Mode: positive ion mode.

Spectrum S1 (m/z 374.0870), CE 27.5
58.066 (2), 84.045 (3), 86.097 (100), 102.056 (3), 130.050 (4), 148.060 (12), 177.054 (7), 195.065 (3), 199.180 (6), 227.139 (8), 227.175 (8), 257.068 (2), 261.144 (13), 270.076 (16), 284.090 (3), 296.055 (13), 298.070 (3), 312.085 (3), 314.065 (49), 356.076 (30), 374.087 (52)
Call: Formula C18H15NO8 ([M+H]+), rings plus double bonds: 12. No structure assigned.
Peaks: 177.054: C10H9O3+; 270.076: C15H12NO4+; 296.055: C16H10NO5+ (C2H6O3 lost); 314.065: C16H12NO6+ (C2H4O2 lost); 356.076: C18H14NO7+ (H2O lost); 374.087: C18H16NO8+ (precursor)

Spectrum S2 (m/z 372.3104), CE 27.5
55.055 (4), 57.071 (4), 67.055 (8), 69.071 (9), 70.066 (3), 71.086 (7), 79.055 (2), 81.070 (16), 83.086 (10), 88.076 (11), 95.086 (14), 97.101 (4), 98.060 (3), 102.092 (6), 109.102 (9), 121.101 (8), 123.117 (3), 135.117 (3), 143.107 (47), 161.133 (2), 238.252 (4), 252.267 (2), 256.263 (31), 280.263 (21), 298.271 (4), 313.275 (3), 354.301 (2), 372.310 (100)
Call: Composition C21H42NO4+; not identified further. Estimated probability 1.00.
Peaks: 55.055: C4H7+; 57.071: C4H9+; 67.055: C5H7+; 69.071: C5H9+; 70.066: C4H8N+; 71.086: C5H11+; 79.055: C6H7+; 81.070: C6H9+; 83.086: C6H11+; 88.076: C4H10NO+; 95.086: C7H11+; 97.101: C7H13+; 98.060: C5H8NO+; 102.092: C5H12NO+; 109.102: C8H13+; 121.101: C9H13+; 123.117: C9H15+; 135.117: C10H15+; 143.107: C8H15O2+; 161.133: C12H17+; 238.252: C16H32N+; 280.263: C18H34NO+ (C3H8O3 lost); 313.275: C19H37O3+ (C2H5NO lost); 354.301: C21H40NO3+ (H2O lost); 372.310: C21H42NO4+ (precursor)

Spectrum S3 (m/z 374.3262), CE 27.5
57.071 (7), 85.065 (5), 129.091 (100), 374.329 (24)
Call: Composition C21H44NO4+; not identified further. Likely class: Fatty Acyls. Estimated probability 0.91.
Peaks: 57.071: C4H9+; 85.065: C5H9O+; 129.091: C7H13O2+; 374.329: C21H44NO4+ (precursor)

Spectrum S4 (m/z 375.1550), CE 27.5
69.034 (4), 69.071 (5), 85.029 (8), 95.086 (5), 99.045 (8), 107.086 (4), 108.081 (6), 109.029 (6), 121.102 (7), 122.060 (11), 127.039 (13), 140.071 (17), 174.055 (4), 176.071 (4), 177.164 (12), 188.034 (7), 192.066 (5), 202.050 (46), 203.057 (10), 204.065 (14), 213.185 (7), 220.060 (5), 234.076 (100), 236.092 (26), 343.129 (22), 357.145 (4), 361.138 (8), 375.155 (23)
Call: Best ion formula, uncertain: C19H23N2O6+. Estimated probability 0.60.
Peaks: 69.071: C5H9+; 85.029: C4H5O2+; 95.086: C7H11+; 99.045: C5H7O2+; 108.081: C7H10N+; 109.029: C6H5O2+; 121.102: C9H13+; 122.060: C7H8NO+; 127.039: C6H7O3+; 140.071: C7H10NO2+; 188.034: C10H6NO3+; 192.066: C10H10NO3+; 202.050: C11H8NO3+; 204.065: C11H10NO3+; 220.060: C11H10NO4+; 234.076: C12H12NO4+; 236.092: C12H14NO4+; 343.129: C18H19N2O5+ (CH4O lost); 375.155: C19H23N2O6+ (precursor)

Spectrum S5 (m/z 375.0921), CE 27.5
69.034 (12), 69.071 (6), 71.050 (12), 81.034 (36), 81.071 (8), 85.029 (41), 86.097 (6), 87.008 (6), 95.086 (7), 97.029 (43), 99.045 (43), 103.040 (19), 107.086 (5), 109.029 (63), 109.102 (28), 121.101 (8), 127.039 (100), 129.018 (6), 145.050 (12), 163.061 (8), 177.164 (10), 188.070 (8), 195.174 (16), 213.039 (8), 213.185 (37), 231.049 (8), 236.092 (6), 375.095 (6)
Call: Composition C15H19O11+; not identified further. Estimated probability 0.98.
Peaks: 69.034: C4H5O+; 69.071: C5H9+; 71.050: C4H7O+; 81.034: C5H5O+; 81.071: C6H9+; 85.029: C4H5O2+; 87.008: C3H3O3+; 95.086: C7H11+; 97.029: C5H5O2+; 99.045: C5H7O2+; 103.040: C4H7O3+; 107.086: C8H11+; 109.029: C6H5O2+; 109.102: C8H13+; 121.101: C9H13+; 127.039: C6H7O3+; 129.018: C5H5O4+; 145.050: C6H9O4+; 163.061: C6H11O5+; 375.095: C15H19O11+ (precursor)

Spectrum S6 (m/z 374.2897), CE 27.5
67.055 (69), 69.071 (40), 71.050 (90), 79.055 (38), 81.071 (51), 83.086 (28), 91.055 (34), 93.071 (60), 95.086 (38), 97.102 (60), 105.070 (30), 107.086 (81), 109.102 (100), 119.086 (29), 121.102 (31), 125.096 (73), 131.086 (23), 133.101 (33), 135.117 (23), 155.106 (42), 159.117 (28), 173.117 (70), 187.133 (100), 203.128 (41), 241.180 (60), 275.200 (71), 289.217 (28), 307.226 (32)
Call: Likely formula C20H36O5 ([M+NH4]+, ion C20H40NO5+). Estimated probability 0.94.
Peaks: 67.055: C5H7+; 69.071: C5H9+; 71.050: C4H7O+; 79.055: C6H7+; 81.071: C6H9+; 83.086: C6H11+; 91.055: C7H7+; 93.071: C7H9+; 95.086: C7H11+; 97.102: C7H13+; 105.070: C8H9+; 107.086: C8H11+; 109.102: C8H13+; 119.086: C9H11+; 121.102: C9H13+; 125.096: C8H13O+; 131.086: C10H11+; 133.101: C10H13+; 135.117: C10H15+; 155.106: C9H15O2+; 159.117: C12H15+; 173.117: C9H17O3+; 187.133: C10H19O3+; 203.128: C10H19O4+; 241.180: C14H25O3+; 275.200: C18H27O2+ (C2H13NO3 lost); 289.217: C19H29O2+ (CH11NO3 lost); 307.226: C19H31O3+ (CH9NO2 lost)

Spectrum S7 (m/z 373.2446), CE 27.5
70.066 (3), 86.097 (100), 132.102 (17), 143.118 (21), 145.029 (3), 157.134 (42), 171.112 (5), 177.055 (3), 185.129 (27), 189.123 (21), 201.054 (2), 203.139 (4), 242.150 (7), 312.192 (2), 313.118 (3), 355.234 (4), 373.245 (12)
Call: Likely formula C17H32N4O5 ([M+H]+, ion C17H33N4O5+). Likely class: Polypeptides. Estimated probability 0.98.
Peaks: 86.097: C5H12N+; 132.102: C6H14NO2+; 143.118: C7H15N2O+; 157.134: C8H17N2O+; 171.112: C8H15N2O2+; 185.129: C9H17N2O2+; 189.123: C8H17N2O3+; 203.139: C9H19N2O3+; 242.150: C11H20N3O3+; 355.234: C17H31N4O4+ (H2O lost); 373.245: C17H33N4O5+ (precursor)

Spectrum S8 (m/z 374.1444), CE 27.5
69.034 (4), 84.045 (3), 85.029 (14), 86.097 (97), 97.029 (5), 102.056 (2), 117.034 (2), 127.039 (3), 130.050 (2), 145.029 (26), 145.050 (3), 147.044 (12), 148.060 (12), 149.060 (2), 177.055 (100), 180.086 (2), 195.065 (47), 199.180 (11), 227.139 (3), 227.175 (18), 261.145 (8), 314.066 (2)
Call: Composition C16H24NO9+; not identified further. Estimated probability 1.00.
Peaks: 85.029: C4H5O2+; 97.029: C5H5O2+; 145.029: C9H5O2+; 147.044: C9H7O2+; 177.055: C10H9O3+; 195.065: C10H11O4+

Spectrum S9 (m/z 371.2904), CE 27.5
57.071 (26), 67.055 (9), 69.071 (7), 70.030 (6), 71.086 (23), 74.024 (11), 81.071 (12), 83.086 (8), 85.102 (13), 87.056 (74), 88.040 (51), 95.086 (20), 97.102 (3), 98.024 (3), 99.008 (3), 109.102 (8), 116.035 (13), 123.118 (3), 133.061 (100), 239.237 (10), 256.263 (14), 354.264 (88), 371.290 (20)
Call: Level 2: C20H38N2O4 | [M+H]+ | C(CCCCCCCCCC)CCCCC(=O)NC(CC(N)=O)C(=O)O Chain isomers are possible. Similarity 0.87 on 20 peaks.
Peaks: 57.071: C4H9+; 67.055: C5H7+; 69.071: C5H9+; 70.030: C3H4NO+; 71.086: C5H11+; 74.024: C2H4NO2+; 81.071: C6H9+; 83.086: C6H11+; 85.102: C6H13+; 87.056: C3H7N2O+; 88.040: C3H6NO2+; 95.086: C7H11+; 97.102: C7H13+; 98.024: C4H4NO2+; 99.008: C4H3O3+; 109.102: C8H13+; 116.035: C4H6NO3+; 123.118: C9H15+; 133.061: C4H9N2O3+; 256.263: C16H34NO+; 371.290: C20H39N2O4+ (precursor)

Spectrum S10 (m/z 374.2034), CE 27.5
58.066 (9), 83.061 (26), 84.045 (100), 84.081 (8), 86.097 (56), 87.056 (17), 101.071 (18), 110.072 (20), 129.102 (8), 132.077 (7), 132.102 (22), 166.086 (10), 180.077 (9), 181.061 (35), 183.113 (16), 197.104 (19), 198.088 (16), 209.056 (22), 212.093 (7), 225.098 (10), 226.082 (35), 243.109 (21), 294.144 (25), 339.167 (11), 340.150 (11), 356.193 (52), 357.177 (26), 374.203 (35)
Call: Likely formula C15H27N5O6 ([M+H]+, ion C15H28N5O6+). Likely class: Polypeptides. Estimated probability 0.98.
Peaks: 58.066: C3H8N+; 83.061: C4H7N2+; 84.045: C4H6NO+; 84.081: C5H10N+; 86.097: C5H12N+; 87.056: C3H7N2O+; 101.071: C4H9N2O+; 110.072: C5H8N3+; 129.102: C6H13N2O+; 132.077: C4H10N3O2+; 132.102: C6H14NO2+; 166.086: C9H12NO2+; 180.077: C8H10N3O2+; 181.061: C8H9N2O3+; 183.113: C9H15N2O2+; 197.104: C8H13N4O2+; 198.088: C8H12N3O3+; 212.093: C10H14NO4+; 225.098: C9H13N4O3+; 226.082: C9H12N3O4+; 243.109: C9H15N4O4+; 294.144: C14H20N3O4+ (CH8N2O2 lost); 339.167: C15H23N4O5+ (H2O + NH3 lost); 356.193: C15H26N5O5+ (H2O lost); 357.177: C15H25N4O6+ (NH3 lost); 374.203: C15H28N5O6+ (precursor)

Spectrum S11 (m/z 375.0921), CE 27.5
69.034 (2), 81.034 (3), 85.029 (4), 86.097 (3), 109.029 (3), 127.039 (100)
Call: Likely formula C15H18O11 ([M+H]+, ion C15H19O11+). Estimated probability 0.99.
Peaks: 85.029: C4H5O2+; 127.039: C6H7O3+
Candidates for C15H18O11 [M+H]+, with the chance of each: 0.20 Cc1occc(=O)c1OC1OC(COC(=O)CC(=O)O)C(O)C(O)C1O (in silico); 0.80 none of these

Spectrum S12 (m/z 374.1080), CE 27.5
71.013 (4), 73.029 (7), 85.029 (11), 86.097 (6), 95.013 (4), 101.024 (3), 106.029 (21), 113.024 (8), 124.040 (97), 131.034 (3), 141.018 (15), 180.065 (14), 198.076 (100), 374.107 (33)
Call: Composition C15H20NO10+; not identified further. Likely class: Organooxygen compounds. Estimated probability 1.00.
Peaks: 73.029: C3H5O2+; 85.029: C4H5O2+; 86.097: C5H12N+; 106.029: C6H4NO+; 113.024: C5H5O3+; 124.040: C6H6NO2+; 141.018: C6H5O4+; 180.065: C9H10NO3+; 198.076: C9H12NO4+; 374.107: C15H20NO10+ (precursor)

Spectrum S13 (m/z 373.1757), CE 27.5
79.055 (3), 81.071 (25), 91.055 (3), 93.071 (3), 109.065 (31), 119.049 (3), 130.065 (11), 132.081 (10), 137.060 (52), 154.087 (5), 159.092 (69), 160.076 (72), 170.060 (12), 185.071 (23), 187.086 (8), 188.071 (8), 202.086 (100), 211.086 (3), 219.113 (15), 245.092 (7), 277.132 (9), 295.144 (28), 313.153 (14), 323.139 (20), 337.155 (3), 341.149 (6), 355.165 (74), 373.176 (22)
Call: Likely formula C20H24N2O5 ([M+H]+, ion C20H25N2O5+). Likely class: Carboxylic acids and derivatives. Estimated probability 0.94.
Peaks: 81.071: C6H9+; 109.065: C7H9O+; 130.065: C9H8N+; 132.081: C9H10N+; 137.060: C8H9O2+; 154.087: C8H12NO2+; 159.092: C10H11N2+; 160.076: C10H10NO+; 170.060: C11H8NO+; 185.071: C11H9N2O+; 187.086: C11H11N2O+; 188.071: C11H10NO2+; 202.086: C12H12NO2+; 219.113: C12H15N2O2+; 245.092: C13H13N2O3+; 295.144: C18H19N2O2+ (C2H6O3 lost); 323.139: C19H19N2O3+ (CH6O2 lost); 341.149: C19H21N2O4+ (CH4O lost); 355.165: C20H23N2O4+ (H2O lost); 373.176: C20H25N2O5+ (precursor)

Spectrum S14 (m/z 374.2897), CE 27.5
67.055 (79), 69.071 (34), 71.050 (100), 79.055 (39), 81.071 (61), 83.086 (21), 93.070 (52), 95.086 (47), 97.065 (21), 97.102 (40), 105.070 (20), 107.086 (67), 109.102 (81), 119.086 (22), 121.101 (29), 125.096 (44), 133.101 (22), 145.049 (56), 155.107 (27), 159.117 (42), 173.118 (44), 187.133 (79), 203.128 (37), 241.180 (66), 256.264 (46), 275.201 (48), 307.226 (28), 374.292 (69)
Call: Composition C20H40NO5+; not identified further. Estimated probability 1.00.
Peaks: 67.055: C5H7+; 69.071: C5H9+; 71.050: C4H7O+; 79.055: C6H7+; 81.071: C6H9+; 83.086: C6H11+; 93.070: C7H9+; 95.086: C7H11+; 97.065: C6H9O+; 97.102: C7H13+; 105.070: C8H9+; 107.086: C8H11+; 109.102: C8H13+; 119.086: C9H11+; 121.101: C9H13+; 125.096: C8H13O+; 133.101: C10H13+; 145.049: C6H9O4+; 155.107: C9H15O2+; 159.117: C12H15+; 173.118: C9H17O3+; 187.133: C10H19O3+; 203.128: C10H19O4+; 241.180: C14H25O3+; 256.264: C16H34NO+; 275.201: C18H27O2+ (C2H13NO3 lost); 307.226: C19H31O3+ (CH9NO2 lost); 374.292: C20H40NO5+ (precursor)

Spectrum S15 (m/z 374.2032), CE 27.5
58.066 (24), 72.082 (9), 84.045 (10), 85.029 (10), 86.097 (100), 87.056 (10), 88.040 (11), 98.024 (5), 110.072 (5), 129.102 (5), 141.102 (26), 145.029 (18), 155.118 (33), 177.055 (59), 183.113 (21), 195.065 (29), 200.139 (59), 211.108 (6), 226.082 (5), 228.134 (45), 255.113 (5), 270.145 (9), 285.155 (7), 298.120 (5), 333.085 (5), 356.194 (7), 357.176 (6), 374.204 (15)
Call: Likely formula C15H27N5O6 ([M+H]+, ion C15H28N5O6+). Likely class: Polypeptides. Estimated probability 0.97.
Peaks: 58.066: C3H8N+; 72.082: C4H10N+; 84.045: C4H6NO+; 85.029: C4H5O2+; 86.097: C5H12N+; 87.056: C3H7N2O+; 88.040: C3H6NO2+; 98.024: C4H4NO2+; 110.072: C5H8N3+; 129.102: C6H13N2O+; 141.102: C7H13N2O+; 145.029: C9H5O2+; 155.118: C8H15N2O+; 177.055: C10H9O3+; 183.113: C9H15N2O2+; 195.065: C10H11O4+; 200.139: C9H18N3O2+; 211.108: C10H15N2O3+; 226.082: C9H12N3O4+; 228.134: C10H18N3O3+; 270.145: C12H20N3O4+; 285.155: C12H21N4O4+ (C3H7NO2 lost); 356.194: C15H26N5O5+ (H2O lost); 357.176: C15H25N4O6+ (NH3 lost); 374.204: C15H28N5O6+ (precursor)

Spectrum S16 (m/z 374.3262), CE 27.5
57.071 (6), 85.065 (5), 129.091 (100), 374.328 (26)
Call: Composition C21H44NO4+; not identified further. Likely class: Fatty Acyls. Estimated probability 0.91.
Peaks: 57.071: C4H9+; 85.065: C5H9O+; 129.091: C7H13O2+; 374.328: C21H44NO4+ (precursor)

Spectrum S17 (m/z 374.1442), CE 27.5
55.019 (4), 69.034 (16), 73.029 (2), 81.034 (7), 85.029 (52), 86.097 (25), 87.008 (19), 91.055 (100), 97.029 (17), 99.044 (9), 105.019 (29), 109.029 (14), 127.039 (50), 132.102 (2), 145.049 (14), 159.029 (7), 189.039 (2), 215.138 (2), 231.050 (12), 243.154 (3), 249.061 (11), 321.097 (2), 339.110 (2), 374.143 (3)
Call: Composition C16H24NO9+; not identified further. Likely class: Organooxygen compounds. Estimated probability 1.00.
Peaks: 69.034: C4H5O+; 81.034: C5H5O+; 85.029: C4H5O2+; 87.008: C3H3O3+; 91.055: C7H7+; 97.029: C5H5O2+; 99.044: C5H7O2+; 105.019: C3H5O4+; 109.029: C6H5O2+; 127.039: C6H7O3+; 145.049: C6H9O4+; 159.029: C6H7O5+; 231.050: C9H11O7+; 249.061: C9H13O8+; 374.143: C16H24NO9+ (precursor)

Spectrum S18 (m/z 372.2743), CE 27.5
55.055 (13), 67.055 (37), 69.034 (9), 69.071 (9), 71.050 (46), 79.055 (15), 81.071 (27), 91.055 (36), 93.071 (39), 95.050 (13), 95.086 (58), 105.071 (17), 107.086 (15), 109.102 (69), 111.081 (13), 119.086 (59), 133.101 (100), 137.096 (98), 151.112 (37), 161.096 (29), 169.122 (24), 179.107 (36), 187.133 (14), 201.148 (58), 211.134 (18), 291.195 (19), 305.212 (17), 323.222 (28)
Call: Likely formula C20H34O5 ([M+NH4]+, ion C20H38NO5+). Estimated probability 0.95.
Peaks: 55.055: C4H7+; 67.055: C5H7+; 69.034: C4H5O+; 69.071: C5H9+; 71.050: C4H7O+; 79.055: C6H7+; 81.071: C6H9+; 91.055: C7H7+; 93.071: C7H9+; 95.050: C6H7O+; 95.086: C7H11+; 105.071: C8H9+; 107.086: C8H11+; 109.102: C8H13+; 111.081: C7H11O+; 119.086: C9H11+; 133.101: C10H13+; 137.096: C9H13O+; 151.112: C10H15O+; 161.096: C11H13O+; 169.122: C10H17O2+; 179.107: C11H15O2+; 187.133: C10H19O3+; 201.148: C11H21O3+; 211.134: C12H19O3+; 291.195: C18H27O3+ (C2H11NO2 lost); 305.212: C19H29O3+ (CH9NO2 lost); 323.222: C19H31O4+ (CH7NO lost)

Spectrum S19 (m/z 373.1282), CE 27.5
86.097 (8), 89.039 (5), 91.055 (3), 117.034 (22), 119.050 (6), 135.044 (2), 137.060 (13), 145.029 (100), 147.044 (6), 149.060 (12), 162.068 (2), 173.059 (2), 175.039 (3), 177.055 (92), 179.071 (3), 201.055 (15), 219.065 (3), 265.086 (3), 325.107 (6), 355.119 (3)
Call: Composition C20H21O7+; not identified further. Estimated probability 0.96.
Peaks: 89.039: C7H5+; 117.034: C8H5O+; 119.050: C8H7O+; 137.060: C8H9O2+; 145.029: C9H5O2+; 147.044: C9H7O2+; 149.060: C9H9O2+; 177.055: C10H9O3+; 201.055: C12H9O3+; 325.107: C19H17O5+ (CH4O2 lost)

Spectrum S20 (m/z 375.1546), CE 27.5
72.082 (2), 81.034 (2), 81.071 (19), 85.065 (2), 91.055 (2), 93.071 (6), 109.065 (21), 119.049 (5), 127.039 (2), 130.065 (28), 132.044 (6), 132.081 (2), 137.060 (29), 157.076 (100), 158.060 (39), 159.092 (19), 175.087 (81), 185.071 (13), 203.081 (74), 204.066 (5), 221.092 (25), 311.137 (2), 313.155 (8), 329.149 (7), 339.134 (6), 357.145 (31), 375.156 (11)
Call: Likely formula C19H22N2O6 ([M+H]+, ion C19H23N2O6+). Estimated probability 0.95.
Peaks: 81.071: C6H9+; 93.071: C7H9+; 109.065: C7H9O+; 119.049: C8H7O+; 130.065: C9H8N+; 132.044: C8H6NO+; 137.060: C8H9O2+; 157.076: C10H9N2+; 158.060: C10H8NO+; 159.092: C10H11N2+; 175.087: C10H11N2O+; 185.071: C11H9N2O+; 203.081: C11H11N2O2+; 204.066: C11H10NO3+; 221.092: C11H13N2O3+; 313.155: C18H21N2O3+ (CH2O3 lost); 329.149: C18H21N2O4+ (CH2O2 lost); 339.134: C19H19N2O4+ (2 H2O lost); 357.145: C19H21N2O5+ (H2O lost); 375.156: C19H23N2O6+ (precursor)

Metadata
Source given for the study: Astragalus membranaceus
Mass spectrometer: Q Exactive
Data set: Reference metabolome of Astragalus membranaceus, several tissues, redundant spectra removed
